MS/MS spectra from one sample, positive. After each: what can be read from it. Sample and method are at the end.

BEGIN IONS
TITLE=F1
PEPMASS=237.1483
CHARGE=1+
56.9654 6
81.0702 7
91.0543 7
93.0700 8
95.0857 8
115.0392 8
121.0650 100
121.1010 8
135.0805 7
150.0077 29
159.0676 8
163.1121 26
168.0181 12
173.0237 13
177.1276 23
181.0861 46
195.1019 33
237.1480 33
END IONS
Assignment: Composition C14H21O3+; not identified further. Retention time: 4.6 min.
Peaks:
- 81.0702 C6H9+
- 91.0543 C7H7+
- 93.0700 C7H9+
- 95.0857 C7H11+
- 115.0392 C5H7O3+
- 121.0650 C8H9O+
- 121.1010 C9H13+
- 135.0805 C9H11O+
- 163.1121 C11H15O+
- 177.1276 C12H17O+
- 181.0861 C10H13O3+
- 195.1019 C11H15O3+
- 237.1480 precursor

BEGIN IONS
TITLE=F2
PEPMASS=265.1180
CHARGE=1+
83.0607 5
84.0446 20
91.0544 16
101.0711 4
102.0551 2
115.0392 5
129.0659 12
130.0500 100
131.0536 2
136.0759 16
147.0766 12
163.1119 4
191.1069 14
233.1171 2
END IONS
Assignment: Phenylacetylglutamine, C13H16N2O4, [M+H]+, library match (level 2). SMILES NC(=O)CCC(NC(=O)Cc1ccccc1)C(=O)O. Retention time: 4.7 min.
Peaks:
- 83.0607 C4H7N2+
- 84.0446 C4H6NO+
- 91.0544 C7H7+ benzyl/tropylium
- 101.0711 C4H9N2O+
- 102.0551 C4H8NO2+
- 129.0659 C5H9N2O2+
- 130.0500 C5H8NO3+
- 136.0759 C8H10NO+
- 147.0766 C5H11N2O3+

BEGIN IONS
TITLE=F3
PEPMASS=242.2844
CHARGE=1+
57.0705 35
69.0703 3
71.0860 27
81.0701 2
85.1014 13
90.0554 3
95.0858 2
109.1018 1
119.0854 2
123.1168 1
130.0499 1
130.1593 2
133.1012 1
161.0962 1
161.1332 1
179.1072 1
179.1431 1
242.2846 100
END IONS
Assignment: Composition C16H36N+; not identified further. Retention time: 4.7 min.
Peaks:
- 57.0705 C4H9+
- 69.0703 C5H9+
- 71.0860 C5H11+
- 85.1014 C6H13+
- 130.1593 C8H20N+
- 242.2846 precursor

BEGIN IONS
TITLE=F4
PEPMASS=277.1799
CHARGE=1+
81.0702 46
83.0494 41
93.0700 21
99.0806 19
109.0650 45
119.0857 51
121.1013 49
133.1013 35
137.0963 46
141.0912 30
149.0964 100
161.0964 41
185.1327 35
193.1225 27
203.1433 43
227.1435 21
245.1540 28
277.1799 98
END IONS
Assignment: Composition C17H25O3+; not identified further. Retention time: 4.8 min.
Peaks:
- 81.0702 C6H9+
- 83.0494 C5H7O+
- 93.0700 C7H9+
- 99.0806 C6H11O+
- 109.0650 C7H9O+
- 119.0857 C9H11+
- 121.1013 C9H13+
- 133.1013 C10H13+
- 137.0963 C9H13O+
- 141.0912 C8H13O2+
- 149.0964 C10H13O+
- 161.0964 C11H13O+
- 185.1327 C14H17+
- 193.1225 C12H17O2+
- 203.1433 C14H19O+
- 227.1435 C16H19O+
- 245.1540 C16H21O2+
- 277.1799 precursor

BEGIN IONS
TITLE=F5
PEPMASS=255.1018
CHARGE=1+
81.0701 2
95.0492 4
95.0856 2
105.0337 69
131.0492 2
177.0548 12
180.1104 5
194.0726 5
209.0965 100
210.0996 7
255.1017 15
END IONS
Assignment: Ketoprofen, C16H14O3, [M+H]+, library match (level 2). SMILES c1(C(C)C(=O)O)cccc(C(=O)c2ccccc2)c1. Retention time: 4.8 min.
Peaks:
- 105.0337 C7H5O+ benzoyl
- 131.0492 C9H7O+
- 177.0548 C10H9O3+
- 209.0965 C15H13O+
- 255.1017 precursor

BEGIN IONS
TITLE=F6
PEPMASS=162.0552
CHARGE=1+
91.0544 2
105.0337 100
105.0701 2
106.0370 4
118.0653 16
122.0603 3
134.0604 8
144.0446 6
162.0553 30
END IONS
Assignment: Composition C9H8NO2+; not identified further. Retention time: 4.8 min.
Peaks:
- 105.0337 C7H5O+
- 118.0653 C8H8N+
- 134.0604 C8H8NO+
- 144.0446 C9H6NO+
- 162.0553 precursor

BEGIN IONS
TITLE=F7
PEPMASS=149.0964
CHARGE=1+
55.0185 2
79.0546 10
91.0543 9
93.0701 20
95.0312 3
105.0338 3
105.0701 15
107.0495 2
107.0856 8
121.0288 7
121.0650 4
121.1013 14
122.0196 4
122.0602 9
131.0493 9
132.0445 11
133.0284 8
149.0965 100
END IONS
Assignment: Composition C10H13O+; not identified further. Retention time: 4.8 min.
Peaks:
- 55.0185 C3H3O+
- 79.0546 C6H7+
- 91.0543 C7H7+
- 93.0701 C7H9+
- 105.0338 C7H5O+
- 105.0701 C8H9+
- 107.0495 C7H7O+
- 107.0856 C8H11+
- 121.0650 C8H9O+
- 121.1013 C9H13+
- 149.0965 precursor

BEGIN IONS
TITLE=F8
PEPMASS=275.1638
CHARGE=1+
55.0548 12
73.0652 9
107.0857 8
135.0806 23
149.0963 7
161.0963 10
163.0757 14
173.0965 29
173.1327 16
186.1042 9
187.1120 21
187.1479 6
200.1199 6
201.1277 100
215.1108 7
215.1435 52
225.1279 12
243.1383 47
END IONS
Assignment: Composition C17H23O3+; not identified further. Retention time: 4.8 min.
Peaks:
- 55.0548 C4H7+
- 73.0652 C4H9O+
- 107.0857 C8H11+
- 135.0806 C9H11O+
- 149.0963 C10H13O+
- 161.0963 C11H13O+
- 163.0757 C10H11O2+
- 173.0965 C12H13O+
- 173.1327 C13H17+
- 187.1120 C13H15O+
- 187.1479 C14H19+
- 201.1277 C14H17O+
- 215.1435 C15H19O+
- 225.1279 C16H17O+
- 243.1383 C16H19O2+

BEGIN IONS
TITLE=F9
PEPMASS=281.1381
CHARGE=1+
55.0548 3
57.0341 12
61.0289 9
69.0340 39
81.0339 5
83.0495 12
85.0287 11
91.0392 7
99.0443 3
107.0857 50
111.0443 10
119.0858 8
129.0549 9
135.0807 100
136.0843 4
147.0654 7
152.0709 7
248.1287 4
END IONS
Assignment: Composition C15H21O5+; not identified further. Retention time: 4.8 min.
Chance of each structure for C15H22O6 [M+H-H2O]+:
- Cc1ccc(C2OC(CO)C(O)C(C(O)CO)O2)cc1C: 27%
- Cc1ccc(C2OCC(O)C(C(O)C(O)CO)O2)cc1C: 9%
- Cc1ccc(C2OCC(O)C(C(O)C(O)CO)O2)c(C)c1: 7%
- not listed: 57%
Peaks:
- 57.0341 C3H5O+
- 61.0289 C2H5O2+
- 69.0340 C4H5O+
- 81.0339 C5H5O+
- 83.0495 C5H7O+
- 85.0287 C4H5O2+
- 91.0392 C3H7O3+
- 107.0857 C8H11+
- 111.0443 C6H7O2+
- 119.0858 C9H11+
- 129.0549 C6H9O3+
- 135.0807 C9H11O+
- 147.0654 C6H11O4+

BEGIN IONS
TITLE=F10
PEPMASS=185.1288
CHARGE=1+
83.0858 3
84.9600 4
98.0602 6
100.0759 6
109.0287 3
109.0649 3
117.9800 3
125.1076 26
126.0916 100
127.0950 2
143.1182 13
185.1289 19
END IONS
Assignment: Composition C9H17N2O2+; not identified further. Retention time: 4.9 min.
Peaks:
- 98.0602 C5H8NO+
- 100.0759 C5H10NO+
- 125.1076 C7H13N2+
- 126.0916 C7H12NO+
- 143.1182 C7H15N2O+
- 185.1289 precursor

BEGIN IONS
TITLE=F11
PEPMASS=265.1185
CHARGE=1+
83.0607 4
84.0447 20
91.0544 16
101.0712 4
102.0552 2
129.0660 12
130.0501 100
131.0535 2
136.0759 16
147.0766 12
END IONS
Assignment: Level 2: Phenylacetylglutamine | C13H16N2O4 | [M+H]+ | NC(=O)CCC(NC(=O)Cc1ccccc1)C(=O)O. Retention time: 4.9 min.
Peaks:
- 83.0607 C4H7N2+
- 84.0447 C4H6NO+
- 91.0544 C7H7+ benzyl/tropylium
- 101.0712 C4H9N2O+
- 102.0552 C4H8NO2+
- 129.0660 C5H9N2O2+
- 130.0501 C5H8NO3+
- 136.0759 C8H10NO+
- 147.0766 C5H11N2O3+

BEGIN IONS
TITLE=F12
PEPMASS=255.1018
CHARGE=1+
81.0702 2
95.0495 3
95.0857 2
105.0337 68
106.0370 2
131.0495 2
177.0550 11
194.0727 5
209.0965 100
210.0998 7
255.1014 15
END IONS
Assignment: Neutral formula C16H14O3 ([M+H]+); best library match Ketoprofen, SMILES CC(C(=O)O)c1cccc(C(=O)c2ccccc2)c1. Retention time: 4.9 min.
Peaks:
- 105.0337 C7H5O+ benzoyl
- 131.0495 C9H7O+
- 177.0550 C10H9O3+
- 209.0965 C15H13O+
- 255.1014 precursor

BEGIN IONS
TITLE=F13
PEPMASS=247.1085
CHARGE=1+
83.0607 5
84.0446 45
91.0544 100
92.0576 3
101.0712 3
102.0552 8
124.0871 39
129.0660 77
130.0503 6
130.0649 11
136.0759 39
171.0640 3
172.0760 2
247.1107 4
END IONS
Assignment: Antineoplaston A10, C13H14N2O3, [M+H]+, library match (level 2). SMILES O=C1CCC(NC(=O)Cc2ccccc2)C(=O)N1. Retention time: 5.0 min.
Peaks:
- 83.0607 C4H7N2+
- 84.0446 C4H6NO+
- 91.0544 C7H7+ benzyl/tropylium
- 101.0712 C4H9N2O+
- 129.0660 C5H9N2O2+
- 136.0759 C8H10NO+
- 247.1107 precursor

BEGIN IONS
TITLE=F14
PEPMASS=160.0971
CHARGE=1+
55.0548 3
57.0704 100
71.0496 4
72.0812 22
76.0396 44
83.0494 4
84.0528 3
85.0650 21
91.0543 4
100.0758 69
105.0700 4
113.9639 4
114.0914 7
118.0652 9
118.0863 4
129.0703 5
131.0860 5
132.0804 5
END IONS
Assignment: Likely formula C7H13NO3 ([M+H]+, ion C7H14NO3+). Retention time: 5.0 min.
Chance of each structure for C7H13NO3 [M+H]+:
- Gly-C5:0, CCCCC(=O)NCC(=O)O: 10%
- Isovalerylglycine, CC(C)CC(=O)NCC(=O)O: 8%
- not listed: 82%
Peaks:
- 57.0704 C4H9+
- 72.0812 C4H10N+
- 76.0396 C2H6NO2+
- 83.0494 C5H7O+
- 85.0650 C5H9O+
- 100.0758 C5H10NO+
- 114.0914 C6H12NO+
- 118.0863 C5H12NO2+

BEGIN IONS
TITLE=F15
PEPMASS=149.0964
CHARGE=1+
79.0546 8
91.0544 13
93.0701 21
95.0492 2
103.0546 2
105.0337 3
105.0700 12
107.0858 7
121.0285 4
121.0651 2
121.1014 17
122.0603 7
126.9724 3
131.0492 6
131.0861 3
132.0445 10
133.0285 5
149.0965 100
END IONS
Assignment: Composition C10H13O+; not identified further. Retention time: 5.0 min.
Peaks:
- 79.0546 C6H7+
- 91.0544 C7H7+
- 93.0701 C7H9+
- 95.0492 C6H7O+
- 103.0546 C8H7+
- 105.0337 C7H5O+
- 105.0700 C8H9+
- 107.0858 C8H11+
- 121.0651 C8H9O+
- 121.1014 C9H13+
- 131.0861 C10H11+
- 149.0965 precursor

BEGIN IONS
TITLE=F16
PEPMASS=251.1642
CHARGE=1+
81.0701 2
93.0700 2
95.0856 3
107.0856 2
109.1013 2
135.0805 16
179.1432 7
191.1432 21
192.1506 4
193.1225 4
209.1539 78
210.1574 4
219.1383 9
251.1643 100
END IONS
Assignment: Composition C15H23O3+; not identified further. Retention time: 5.0 min.
Peaks:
- 135.0805 C9H11O+
- 179.1432 C12H19O+
- 191.1432 C13H19O+
- 193.1225 C12H17O2+
- 209.1539 C13H21O2+
- 219.1383 C14H19O2+
- 251.1643 precursor

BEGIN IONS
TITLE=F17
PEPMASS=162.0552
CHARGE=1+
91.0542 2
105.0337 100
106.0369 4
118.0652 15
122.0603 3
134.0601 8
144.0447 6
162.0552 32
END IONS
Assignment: Composition C9H8NO2+; not identified further. Retention time: 5.0 min.
Peaks:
- 105.0337 C7H5O+
- 118.0652 C8H8N+
- 134.0601 C8H8NO+
- 144.0447 C9H6NO+
- 162.0552 precursor

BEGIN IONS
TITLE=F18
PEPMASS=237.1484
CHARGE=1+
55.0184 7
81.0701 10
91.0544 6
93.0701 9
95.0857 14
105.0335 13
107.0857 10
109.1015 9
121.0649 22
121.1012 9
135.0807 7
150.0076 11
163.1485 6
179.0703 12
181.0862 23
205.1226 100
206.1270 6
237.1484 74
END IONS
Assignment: Composition C14H21O3+; not identified further. Retention time: 5.1 min.
Peaks:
- 55.0184 C3H3O+
- 81.0701 C6H9+
- 91.0544 C7H7+
- 93.0701 C7H9+
- 95.0857 C7H11+
- 105.0335 C7H5O+
- 107.0857 C8H11+
- 109.1015 C8H13+
- 121.0649 C8H9O+
- 121.1012 C9H13+
- 135.0807 C9H11O+
- 163.1485 C12H19+
- 179.0703 C10H11O3+
- 181.0862 C10H13O3+
- 205.1226 C13H17O2+
- 237.1484 precursor

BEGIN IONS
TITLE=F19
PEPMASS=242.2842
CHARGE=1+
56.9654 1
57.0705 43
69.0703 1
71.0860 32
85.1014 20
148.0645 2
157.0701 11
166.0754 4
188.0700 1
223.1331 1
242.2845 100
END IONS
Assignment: Composition C16H36N+; not identified further. Retention time: 5.1 min.
Peaks:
- 57.0705 C4H9+
- 71.0860 C5H11+
- 85.1014 C6H13+
- 242.2845 precursor

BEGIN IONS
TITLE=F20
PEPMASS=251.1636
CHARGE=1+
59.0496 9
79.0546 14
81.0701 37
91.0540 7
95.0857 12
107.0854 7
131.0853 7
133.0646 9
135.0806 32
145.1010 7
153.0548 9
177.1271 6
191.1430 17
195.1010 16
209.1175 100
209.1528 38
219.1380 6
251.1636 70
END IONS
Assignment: Composition C15H23O3+; not identified further. Retention time: 5.2 min.
Peaks:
- 59.0496 C3H7O+
- 79.0546 C6H7+
- 81.0701 C6H9+
- 91.0540 C7H7+
- 95.0857 C7H11+
- 107.0854 C8H11+
- 131.0853 C10H11+
- 133.0646 C9H9O+
- 135.0806 C9H11O+
- 145.1010 C11H13+
- 153.0548 C8H9O3+
- 177.1271 C12H17O+
- 191.1430 C13H19O+
- 195.1010 C11H15O3+
- 209.1175 C12H17O3+
- 209.1528 C13H21O2+
- 219.1380 C14H19O2+
- 251.1636 precursor

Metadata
Source: Homo sapiens
MS platform: Q Exactive
Preparation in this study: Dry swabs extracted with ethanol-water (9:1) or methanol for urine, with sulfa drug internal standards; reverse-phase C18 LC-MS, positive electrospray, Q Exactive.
This injection: method: C18 positive ESI, Q Exactive; material: urine; extract: methanol; clinical group: healthy
Study: Amerindians UrbanizationGradient
Keywords: feces, urine, skin, urban
Repository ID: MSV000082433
